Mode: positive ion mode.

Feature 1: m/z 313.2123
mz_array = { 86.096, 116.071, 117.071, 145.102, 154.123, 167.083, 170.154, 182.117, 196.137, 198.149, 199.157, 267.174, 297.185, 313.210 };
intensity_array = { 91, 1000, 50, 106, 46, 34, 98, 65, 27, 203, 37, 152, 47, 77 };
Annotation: Likely formula C16H28N2O4 ([M+H]+, ion C16H29N2O4+). Estimated probability 0.97. RT 4.0 min.
Peaks: 86.096 C5H12N+; 116.071 C5H10NO2+ loss of C11H19NO2; 145.102 C11H13+ loss of C5H16N2O4; 154.123 C9H16NO+ loss of C7H13NO3; 170.154 C10H20NO+ loss of C6H9NO3; 182.117 C10H16NO2+ loss of C6H13NO2; 198.149 C11H20NO2+ loss of C5H9NO2; 313.210 precursor

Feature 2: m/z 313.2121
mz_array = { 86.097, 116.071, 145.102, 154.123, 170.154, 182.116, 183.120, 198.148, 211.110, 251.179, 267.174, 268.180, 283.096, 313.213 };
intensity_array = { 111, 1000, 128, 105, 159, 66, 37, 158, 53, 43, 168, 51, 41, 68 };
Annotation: Likely formula C16H28N2O4 ([M+H]+, ion C16H29N2O4+). Likely class: Carboxylic acids and derivatives. Estimated probability 0.96. RT 4.1 min.
Peaks: 86.097 C5H12N+; 116.071 C5H10NO2+ loss of C11H19NO2; 145.102 C11H13+ loss of C5H16N2O4; 154.123 C9H16NO+ loss of C7H13NO3; 170.154 C10H20NO+ loss of C6H9NO3; 182.116 C10H16NO2+ loss of C6H13NO2; 198.148 C11H20NO2+ loss of C5H9NO2; 211.110 C10H15N2O3+ loss of C6H14O; 313.213 precursor

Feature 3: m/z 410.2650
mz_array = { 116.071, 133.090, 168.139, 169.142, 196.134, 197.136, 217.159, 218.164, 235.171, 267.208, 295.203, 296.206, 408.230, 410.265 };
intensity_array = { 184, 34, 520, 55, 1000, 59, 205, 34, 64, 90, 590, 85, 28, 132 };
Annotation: Likely formula C21H35N3O5 ([M+H]+, ion C21H36N3O5+). Likely class: Carboxylic acids and derivatives. Estimated probability 0.95. RT 4.3 min.
Peaks: 116.071 C5H10NO2+; 168.139 C10H18NO+; 196.134 C11H18NO2+; 217.159 C15H21O+ loss of C6H15N3O4; 235.171 C15H23O2+ loss of C6H13N3O3; 267.208 C15H27N2O2+ loss of C6H9NO3; 295.203 C16H27N2O3+ loss of C5H9NO2; 410.265 precursor

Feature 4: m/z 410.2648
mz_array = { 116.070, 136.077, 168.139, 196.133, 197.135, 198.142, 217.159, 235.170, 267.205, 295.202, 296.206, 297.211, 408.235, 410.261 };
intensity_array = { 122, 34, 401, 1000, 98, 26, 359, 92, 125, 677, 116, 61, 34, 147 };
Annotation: Likely formula C21H35N3O5 ([M+H]+, ion C21H36N3O5+). Likely class: Carboxylic acids and derivatives. Estimated probability 0.95. RT 4.3 min.
Peaks: 116.070 C5H10NO2+; 168.139 C10H18NO+; 196.133 C11H18NO2+; 217.159 C15H21O+ loss of C6H15N3O4; 235.170 C15H23O2+ loss of C6H13N3O3; 267.205 C15H27N2O2+ loss of C6H9NO3; 295.202 C16H27N2O3+ loss of C5H9NO2; 410.261 precursor

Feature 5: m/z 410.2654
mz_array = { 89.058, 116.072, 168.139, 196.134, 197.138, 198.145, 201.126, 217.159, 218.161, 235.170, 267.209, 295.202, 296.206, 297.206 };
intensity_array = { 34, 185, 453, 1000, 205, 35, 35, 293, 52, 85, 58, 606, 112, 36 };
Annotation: Likely formula C21H35N3O5 ([M+H]+, ion C21H36N3O5+). Likely class: Carboxylic acids and derivatives. Estimated probability 0.94. RT 4.3 min.
Peaks: 116.072 C5H10NO2+; 168.139 C10H18NO+; 196.134 C11H18NO2+; 217.159 C15H21O+ loss of C6H15N3O4; 235.170 C15H23O2+ loss of C6H13N3O3; 295.202 C16H27N2O3+ loss of C5H9NO2

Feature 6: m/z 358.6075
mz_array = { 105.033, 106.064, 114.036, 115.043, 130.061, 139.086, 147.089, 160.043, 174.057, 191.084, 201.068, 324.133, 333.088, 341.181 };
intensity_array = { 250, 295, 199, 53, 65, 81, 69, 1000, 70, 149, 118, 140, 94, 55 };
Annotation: Unassigned. RT 4.5 min.

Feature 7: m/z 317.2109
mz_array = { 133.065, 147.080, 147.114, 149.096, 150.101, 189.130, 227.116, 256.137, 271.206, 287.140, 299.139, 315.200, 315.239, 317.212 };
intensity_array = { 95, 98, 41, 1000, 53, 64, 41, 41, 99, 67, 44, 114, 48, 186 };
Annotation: Likely formula C20H28O3 ([M+H]+, ion C20H29O3+). Likely class: Prenol lipids. Estimated probability 0.91. RT 4.6 min.
Peaks: 133.065 C9H9O+ loss of C11H20O2; 147.080 C10H11O+ loss of C10H18O2; 149.096 C10H13O+ loss of C10H16O2; 271.206 C19H27O+ loss of CH2O2; 317.212 precursor
Ranked candidates for C20H28O3 [M+H]+: CC(C)C1=CC2=CCC3C(C)(C(=O)O)CCCC3(C)C2CC1=O, p=14%; 12-Hydroxydehydroabietic Acid, CC(C)c1cc2c(cc1O)C1(C)CCCC(C)(C(=O)O)C1CC2, p=7%; 4beta-Carboxy-19-nortotarol, CC(C)c1c(O)ccc2c1CCC1C(C)(C(=O)O)CCCC21C, p=3%; other, p=76%

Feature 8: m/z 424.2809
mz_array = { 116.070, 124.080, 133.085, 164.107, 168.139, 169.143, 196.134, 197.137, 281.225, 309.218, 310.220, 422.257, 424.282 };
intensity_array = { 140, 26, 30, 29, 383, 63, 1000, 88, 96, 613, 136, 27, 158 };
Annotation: Likely formula C22H37N3O5 ([M+H]+, ion C22H38N3O5+). Estimated probability 0.96. RT 4.7 min.
Peaks: 116.070 C5H10NO2+; 168.139 C10H18NO+; 196.134 C11H18NO2+; 309.218 C17H29N2O3+ loss of C5H9NO2; 424.282 precursor

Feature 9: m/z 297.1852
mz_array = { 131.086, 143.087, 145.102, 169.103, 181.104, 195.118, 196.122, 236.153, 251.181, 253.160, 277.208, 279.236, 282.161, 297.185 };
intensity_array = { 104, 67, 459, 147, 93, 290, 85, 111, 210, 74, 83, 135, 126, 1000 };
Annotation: Ion formula C20H25O2+; adduct and structure open. Estimated probability 0.97. RT 4.7 min.
Peaks: 131.086 C10H11+ loss of C10H14O2; 143.087 C11H11+ loss of C9H14O2; 145.102 C11H13+ loss of C9H12O2; 195.118 C15H15+ loss of C5H10O2; 251.181 C19H23+ loss of CH2O2; 253.160 C18H21O+ loss of C2H4O; 297.185 precursor
Ranked candidates: CC(C)(O)c1ccc2c(c1)C(O)CC1C(C)(C(=O)O)CCCC21C as [M+H-2H2O]+, p=30%; 15-Hydroxy-6-en-dehydroabietic acid, CC(C)(O)c1ccc2c(c1)C=CC1C(C)(C(=O)O)CCCC21C as [M+H-H2O]+, p=6%; Aquilarabietic acid H, C=C(C)c1ccc2c(c1)C(O)CC1C(C)(C(=O)O)CCCC21C as [M+H-H2O]+, p=4%; other, p=60%

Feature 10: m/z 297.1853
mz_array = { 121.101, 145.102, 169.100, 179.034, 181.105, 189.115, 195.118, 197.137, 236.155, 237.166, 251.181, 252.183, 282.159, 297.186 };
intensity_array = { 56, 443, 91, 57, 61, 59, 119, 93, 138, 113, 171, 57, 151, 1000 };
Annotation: Ion formula C20H25O2+; adduct and structure open. Estimated probability 0.99. RT 4.7 min.
Peaks: 121.101 C9H13+ loss of C11H12O2; 145.102 C11H13+ loss of C9H12O2; 195.118 C15H15+ loss of C5H10O2; 237.166 C18H21+ loss of C2H4O2; 251.181 C19H23+ loss of CH2O2; 297.186 precursor
Ranked candidates: CC(C)(O)c1ccc2c(c1)C(O)CC1C(C)(C(=O)O)CCCC21C as [M+H-2H2O]+, p=21%; Aquilarabietic acid H, C=C(C)c1ccc2c(c1)C(O)CC1C(C)(C(=O)O)CCCC21C as [M+H-H2O]+, p=4%; other, p=75%

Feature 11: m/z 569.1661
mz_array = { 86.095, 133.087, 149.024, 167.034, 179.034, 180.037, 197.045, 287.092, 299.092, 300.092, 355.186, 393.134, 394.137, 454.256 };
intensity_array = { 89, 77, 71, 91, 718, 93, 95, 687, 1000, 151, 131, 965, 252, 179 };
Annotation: Likely formula C29H28O12 ([M+H]+, ion C29H29O12+). Estimated probability 0.94. RT 4.8 min.
Peaks: 133.087 C6H13O3+; 149.024 C8H5O3+; 167.034 C8H7O4+; 179.034 C9H7O4+; 197.045 C9H9O5+; 287.092 C16H15O5+; 299.092 C17H15O5+; 393.134 C23H21O6+ loss of C6H8O6

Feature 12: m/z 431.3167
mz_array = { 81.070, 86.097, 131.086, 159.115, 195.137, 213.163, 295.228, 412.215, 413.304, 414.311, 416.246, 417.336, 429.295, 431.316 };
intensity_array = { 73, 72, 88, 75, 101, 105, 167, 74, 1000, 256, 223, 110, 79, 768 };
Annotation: Ion formula C27H43O4+; adduct and structure open. Estimated probability 0.93. RT 4.9 min.
Peaks: 81.070 C6H9+; 131.086 C10H11+; 195.137 C12H19O2+; 213.163 C16H21+; 295.228 C18H31O3+ loss of C9H12O; 413.304 C27H41O3+ loss of H2O; 431.316 precursor

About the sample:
Species: Mus musculus
Mass spectrometer: maXis
Preparation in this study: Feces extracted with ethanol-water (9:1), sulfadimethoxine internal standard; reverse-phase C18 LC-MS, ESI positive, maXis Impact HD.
Run details: genotype: Iga knockout; treatment: high-fat diet; antibiotics: ampicillin, vancomycin, neomycin, metronidazole; time: 11 months; health: NASH, obesity, HCC, no IgA, ABX; strain: C57Bl/6; extract: ethanol-water (9:1); material: feces; method: reverse phase C18, ESI positive, maXis Impact HD
Dataset: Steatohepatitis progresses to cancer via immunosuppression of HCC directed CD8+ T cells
